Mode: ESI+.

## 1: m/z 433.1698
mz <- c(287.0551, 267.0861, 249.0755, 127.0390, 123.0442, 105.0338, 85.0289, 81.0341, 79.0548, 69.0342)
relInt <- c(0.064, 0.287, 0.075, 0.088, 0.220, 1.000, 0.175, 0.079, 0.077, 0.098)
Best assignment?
Likely formula C19H28O11 ([M+H]+, ion C19H29O11+). Estimated probability 0.99. Energy setting: 27.5.
Assigned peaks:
- 69.0342: C4H5O+
- 79.0548: C6H7+
- 81.0341: C5H5O+
- 85.0289: C4H5O2+
- 105.0338: C7H5O+
- 123.0442: C7H7O2+
- 127.0390: C6H7O3+
- 267.0861: C13H15O6+

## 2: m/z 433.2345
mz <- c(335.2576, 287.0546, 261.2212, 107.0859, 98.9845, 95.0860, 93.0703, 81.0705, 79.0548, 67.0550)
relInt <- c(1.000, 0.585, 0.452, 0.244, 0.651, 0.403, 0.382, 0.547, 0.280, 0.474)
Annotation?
Likely formula C21H37O7P ([M+H]+, ion C21H38O7P+). Class: Glycerophospholipids. Estimated probability 0.92. Energy setting: 27.5.
Assigned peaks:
- 67.0550: C5H7+
- 79.0548: C6H7+
- 81.0705: C6H9+
- 93.0703: C7H9+
- 95.0860: C7H11+
- 98.9845: H4O4P+
- 107.0859: C8H11+
- 261.2212: C18H29O+
- 335.2576: C21H35O3+ (H3PO4 lost)

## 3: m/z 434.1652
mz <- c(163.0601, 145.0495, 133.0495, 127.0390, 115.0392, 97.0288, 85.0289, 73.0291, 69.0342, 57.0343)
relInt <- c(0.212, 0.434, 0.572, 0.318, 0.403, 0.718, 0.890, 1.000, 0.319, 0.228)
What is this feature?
Likely formula C18H24O11 ([M+NH4]+, ion C18H28NO11+). Class: Organooxygen compounds. Estimated probability 0.99. Energy setting: 27.5.
Assigned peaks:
- 57.0343: C3H5O+
- 69.0342: C4H5O+
- 73.0291: C3H5O2+
- 85.0289: C4H5O2+
- 97.0288: C5H5O2+
- 115.0392: C5H7O3+
- 127.0390: C6H7O3+
- 133.0495: C5H9O4+
- 145.0495: C6H9O4+
- 163.0601: C6H11O5+
Possible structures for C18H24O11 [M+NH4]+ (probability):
- O=C(OC1OC(COC2OCC(O)C(O)C2O)C(O)C(O)C1O)c1ccccc1: 49%
- Paeonicluside, O=Cc1ccccc1OC1OC(COC2OCC(O)C(O)C2O)C(O)C(O)C1O: 7%
- other: 44%

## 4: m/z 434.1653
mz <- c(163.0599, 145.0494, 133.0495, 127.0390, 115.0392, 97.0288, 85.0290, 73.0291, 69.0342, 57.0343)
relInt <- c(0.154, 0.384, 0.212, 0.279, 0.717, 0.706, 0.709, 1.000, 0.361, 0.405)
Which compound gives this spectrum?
Likely formula C18H24O11 ([M+NH4]+, ion C18H28NO11+). Class: Organooxygen compounds. Estimated probability 1.00. Energy setting: 27.5.
Assigned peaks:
- 57.0343: C3H5O+
- 69.0342: C4H5O+
- 73.0291: C3H5O2+
- 85.0290: C4H5O2+
- 97.0288: C5H5O2+
- 115.0392: C5H7O3+
- 127.0390: C6H7O3+
- 133.0495: C5H9O4+
- 145.0494: C6H9O4+
- 163.0599: C6H11O5+
Possible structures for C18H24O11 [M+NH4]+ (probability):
- O=C(OC1OC(COC2OCC(O)C(O)C2O)C(O)C(O)C1O)c1ccccc1: 49%
- Paeonicluside, O=Cc1ccccc1OC1OC(COC2OCC(O)C(O)C2O)C(O)C(O)C1O: 7%
- other: 44%

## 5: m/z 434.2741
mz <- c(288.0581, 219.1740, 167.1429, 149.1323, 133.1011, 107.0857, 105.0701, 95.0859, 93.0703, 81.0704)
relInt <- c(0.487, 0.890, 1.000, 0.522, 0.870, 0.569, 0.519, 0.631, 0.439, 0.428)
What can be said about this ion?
Likely formula C21H36O8 ([M+NH4]+, ion C21H40NO8+). Estimated probability 0.98. Energy setting: 27.5.
Assigned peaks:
- 81.0704: C6H9+
- 93.0703: C7H9+
- 95.0859: C7H11+
- 105.0701: C8H9+
- 107.0857: C8H11+
- 133.1011: C10H13+
- 149.1323: C11H17+
- 167.1429: C11H19O+
- 219.1740: C15H23O+

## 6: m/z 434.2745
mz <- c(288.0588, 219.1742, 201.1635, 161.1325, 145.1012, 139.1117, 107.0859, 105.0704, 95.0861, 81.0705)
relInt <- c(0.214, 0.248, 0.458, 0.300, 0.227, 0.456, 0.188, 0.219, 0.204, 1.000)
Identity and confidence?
Likely formula C21H36O8 ([M+NH4]+, ion C21H40NO8+). Estimated probability 0.94. Energy setting: 27.5.
Assigned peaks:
- 81.0705: C6H9+
- 95.0861: C7H11+
- 105.0704: C8H9+
- 107.0859: C8H11+
- 139.1117: C9H15O+
- 145.1012: C11H13+
- 161.1325: C12H17+
- 201.1635: C15H21+
- 219.1742: C15H23O+

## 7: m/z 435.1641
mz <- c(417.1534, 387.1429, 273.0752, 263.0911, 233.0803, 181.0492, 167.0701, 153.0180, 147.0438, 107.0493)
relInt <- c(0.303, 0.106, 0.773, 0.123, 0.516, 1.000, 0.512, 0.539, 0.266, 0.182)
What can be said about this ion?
Likely formula C22H26O9 ([M+H]+, ion C22H27O9+). Class: Furanoid lignans. Estimated probability 0.99. Energy setting: 27.5.
Assigned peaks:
- 107.0493: C7H7O+
- 147.0438: C9H7O2+
- 153.0180: C7H5O4+
- 167.0701: C9H11O3+
- 181.0492: C9H9O4+
- 233.0803: C13H13O4+
- 263.0911: C14H15O5+
- 273.0752: C15H13O5+
- 387.1429: C21H23O7+ (CH4O2 lost)
- 417.1534: C22H25O8+ (H2O lost)
Possible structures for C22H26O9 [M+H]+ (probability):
- Ciwujiatone, COc1cc(C(=O)C2COC(c3cc(OC)c(O)c(OC)c3)C2CO)cc(OC)c1O: 49%
- other: 51%

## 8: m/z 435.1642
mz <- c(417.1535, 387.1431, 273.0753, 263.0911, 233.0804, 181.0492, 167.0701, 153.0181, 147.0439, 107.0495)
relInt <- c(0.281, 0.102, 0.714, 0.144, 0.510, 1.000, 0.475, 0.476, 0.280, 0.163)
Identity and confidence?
Likely formula C22H26O9 ([M+H]+, ion C22H27O9+). Class: Furanoid lignans. Estimated probability 0.99. Energy setting: 27.5.
Assigned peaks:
- 107.0495: C7H7O+
- 147.0439: C9H7O2+
- 153.0181: C7H5O4+
- 167.0701: C9H11O3+
- 181.0492: C9H9O4+
- 233.0804: C13H13O4+
- 263.0911: C14H15O5+
- 273.0753: C15H13O5+
- 387.1431: C21H23O7+ (CH4O2 lost)
- 417.1535: C22H25O8+ (H2O lost)
Possible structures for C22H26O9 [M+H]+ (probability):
- Ciwujiatone, COc1cc(C(=O)C2COC(c3cc(OC)c(O)c(OC)c3)C2CO)cc(OC)c1O: 49%
- other: 51%

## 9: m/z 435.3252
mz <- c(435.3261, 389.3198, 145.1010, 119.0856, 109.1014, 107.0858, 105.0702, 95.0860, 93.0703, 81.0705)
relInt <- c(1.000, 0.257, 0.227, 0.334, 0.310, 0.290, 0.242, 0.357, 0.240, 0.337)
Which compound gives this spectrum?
The ion is C30H43O2+. Class: Prenol lipids. Estimated probability 1.00. Energy setting: 27.5.
Assigned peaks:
- 81.0705: C6H9+
- 93.0703: C7H9+
- 95.0860: C7H11+
- 105.0702: C8H9+
- 107.0858: C8H11+
- 109.1014: C8H13+
- 119.0856: C9H11+
- 145.1010: C11H13+
- 389.3198: C29H41+ (CH2O2 lost)
- 435.3261: precursor

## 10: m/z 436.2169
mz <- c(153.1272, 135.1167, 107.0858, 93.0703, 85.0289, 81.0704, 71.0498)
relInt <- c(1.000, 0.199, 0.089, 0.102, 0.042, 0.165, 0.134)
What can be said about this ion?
Likely formula C19H30O10 ([M+NH4]+, ion C19H34NO10+). Estimated probability 1.00. Energy setting: 27.5.
Assigned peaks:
- 71.0498: C4H7O+
- 81.0704: C6H9+
- 85.0289: C4H5O2+
- 93.0703: C7H9+
- 107.0858: C8H11+
- 135.1167: C10H15+
- 153.1272: C10H17O+

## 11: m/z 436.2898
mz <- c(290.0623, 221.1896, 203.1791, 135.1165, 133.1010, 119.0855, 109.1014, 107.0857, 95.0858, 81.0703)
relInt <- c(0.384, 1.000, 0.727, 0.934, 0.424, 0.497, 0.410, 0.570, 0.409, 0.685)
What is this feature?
Likely formula C21H38O8 ([M+NH4]+, ion C21H42NO8+). Estimated probability 0.97. Energy setting: 27.5.
Assigned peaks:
- 81.0703: C6H9+
- 95.0858: C7H11+
- 107.0857: C8H11+
- 109.1014: C8H13+
- 119.0855: C9H11+
- 133.1010: C10H13+
- 135.1165: C10H15+
- 203.1791: C15H23+
- 221.1896: C15H25O+

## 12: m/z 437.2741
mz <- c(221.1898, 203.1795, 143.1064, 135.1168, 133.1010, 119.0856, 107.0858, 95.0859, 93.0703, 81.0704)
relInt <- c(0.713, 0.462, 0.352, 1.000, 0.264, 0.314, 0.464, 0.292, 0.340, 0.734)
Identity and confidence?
Likely formula C21H40O9 ([M+H]+, ion C21H41O9+). Estimated probability 0.96. Energy setting: 27.5.
Assigned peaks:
- 81.0704: C6H9+
- 93.0703: C7H9+
- 95.0859: C7H11+
- 107.0858: C8H11+
- 119.0856: C9H11+
- 133.1010: C10H13+
- 135.1168: C10H15+
- 143.1064: C8H15O2+
- 203.1795: C15H23+
- 221.1898: C15H25O+

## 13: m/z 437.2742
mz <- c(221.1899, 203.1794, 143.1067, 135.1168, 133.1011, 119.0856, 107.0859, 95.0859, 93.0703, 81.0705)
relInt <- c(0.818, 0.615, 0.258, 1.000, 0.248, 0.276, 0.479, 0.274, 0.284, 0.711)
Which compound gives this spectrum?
Likely formula C21H40O9 ([M+H]+, ion C21H41O9+). Estimated probability 0.97. Energy setting: 27.5.
Assigned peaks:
- 81.0705: C6H9+
- 93.0703: C7H9+
- 95.0859: C7H11+
- 107.0859: C8H11+
- 119.0856: C9H11+
- 133.1011: C10H13+
- 135.1168: C10H15+
- 143.1067: C8H15O2+
- 203.1794: C15H23+
- 221.1899: C15H25O+

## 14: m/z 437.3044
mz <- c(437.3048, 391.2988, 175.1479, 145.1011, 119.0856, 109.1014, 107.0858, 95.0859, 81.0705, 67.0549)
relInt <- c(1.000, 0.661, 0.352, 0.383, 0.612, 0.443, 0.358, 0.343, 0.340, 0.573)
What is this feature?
The ion is C29H41O3+. Estimated probability 0.99. Energy setting: 27.5.
Assigned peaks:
- 67.0549: C5H7+
- 81.0705: C6H9+
- 95.0859: C7H11+
- 107.0858: C8H11+
- 109.1014: C8H13+
- 119.0856: C9H11+
- 145.1011: C11H13+
- 175.1479: C13H19+
- 391.2988: C28H39O+ (CH2O2 lost)
- 437.3048: precursor

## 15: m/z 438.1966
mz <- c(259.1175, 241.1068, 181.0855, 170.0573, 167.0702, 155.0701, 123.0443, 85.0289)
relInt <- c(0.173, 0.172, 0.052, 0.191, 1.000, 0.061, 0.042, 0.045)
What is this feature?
Likely formula C18H28O11 ([M+NH4]+, ion C18H32NO11+). Estimated probability 0.97. Energy setting: 27.5.
Assigned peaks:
- 85.0289: C4H5O2+
- 123.0443: C7H7O2+
- 155.0701: C8H11O3+
- 167.0702: C9H11O3+
- 170.0573: C8H10O4+•
- 181.0855: C10H13O3+
- 241.1068: C12H17O5+
- 259.1175: C12H19O6+
Possible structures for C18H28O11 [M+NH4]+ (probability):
- COc1cc(CO)cc(OC)c1OC(CO)COC1OC(CO)C(O)C(O)C1O (in silico): 12%
- other: 88%

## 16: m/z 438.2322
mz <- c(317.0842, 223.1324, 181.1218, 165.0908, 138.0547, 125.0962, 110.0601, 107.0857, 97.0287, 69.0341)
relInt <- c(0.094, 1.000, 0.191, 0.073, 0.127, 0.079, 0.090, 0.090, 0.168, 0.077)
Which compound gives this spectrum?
Likely formula C19H32O10 ([M+NH4]+, ion C19H36NO10+). Estimated probability 0.97. Energy setting: 27.5.
Assigned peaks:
- 69.0341: C4H5O+
- 97.0287: C5H5O2+
- 107.0857: C8H11+
- 125.0962: C8H13O+
- 165.0908: C10H13O2+
- 181.1218: C11H17O2+
- 223.1324: C13H19O3+

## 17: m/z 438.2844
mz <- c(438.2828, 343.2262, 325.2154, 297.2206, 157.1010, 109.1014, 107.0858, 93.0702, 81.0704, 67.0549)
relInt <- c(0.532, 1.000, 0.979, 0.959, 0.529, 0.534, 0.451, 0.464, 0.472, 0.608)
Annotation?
Likely formula C24H36O6 ([M+NH4]+, ion C24H40NO6+). Estimated probability 0.98. Energy setting: 27.5.
Assigned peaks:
- 67.0549: C5H7+
- 81.0704: C6H9+
- 93.0702: C7H9+
- 107.0858: C8H11+
- 109.1014: C8H13+
- 157.1010: C12H13+
- 297.2206: C21H29O+
- 325.2154: C22H29O2+
- 343.2262: C22H31O3+ (C2H9NO3 lost)
- 438.2828: precursor

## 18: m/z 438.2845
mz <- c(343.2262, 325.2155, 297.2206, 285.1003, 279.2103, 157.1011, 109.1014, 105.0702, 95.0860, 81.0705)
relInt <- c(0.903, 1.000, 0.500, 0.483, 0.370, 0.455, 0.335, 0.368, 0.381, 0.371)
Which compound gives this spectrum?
Likely formula C24H36O6 ([M+NH4]+, ion C24H40NO6+). Estimated probability 0.98. Energy setting: 27.5.
Assigned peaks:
- 81.0705: C6H9+
- 95.0860: C7H11+
- 105.0702: C8H9+
- 109.1014: C8H13+
- 157.1011: C12H13+
- 279.2103: C21H27+
- 297.2206: C21H29O+
- 325.2155: C22H29O2+
- 343.2262: C22H31O3+ (C2H9NO3 lost)

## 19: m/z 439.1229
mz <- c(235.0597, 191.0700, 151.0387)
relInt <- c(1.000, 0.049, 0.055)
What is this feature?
Best ion formula, uncertain: C20H23O11+. Estimated probability 0.68. Energy setting: 27.5.
Assigned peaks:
- 151.0387: C8H7O3+
- 191.0700: C11H11O3+
- 235.0597: C12H11O5+

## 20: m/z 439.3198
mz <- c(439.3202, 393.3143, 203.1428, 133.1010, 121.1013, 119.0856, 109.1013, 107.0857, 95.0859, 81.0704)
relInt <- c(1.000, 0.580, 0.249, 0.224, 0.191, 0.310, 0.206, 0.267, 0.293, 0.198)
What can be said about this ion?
Level 3: related to the [M+H-H2O]+ ion of enoxolone, CC1(C(=O)O)CCC2(C)CCC3(C)C(=CC(=O)C4C5(C)CCC(O)C(C)(C)C5CCC43C)C2C1, with -CH2 (-14.0157 Da). That gives C29H43O3+. The scaffold is a hypothesis. Energy setting: 27.5.
Assigned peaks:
- 81.0704: C6H9+
- 95.0859: C7H11+
- 107.0857: C8H11+
- 109.1013: C8H13+
- 119.0856: C9H11+
- 121.1013: C9H13+
- 133.1010: C10H13+
- 203.1428: C14H19O+
- 393.3143: C28H41O+ (CH2O2 lost)
- 439.3202: precursor
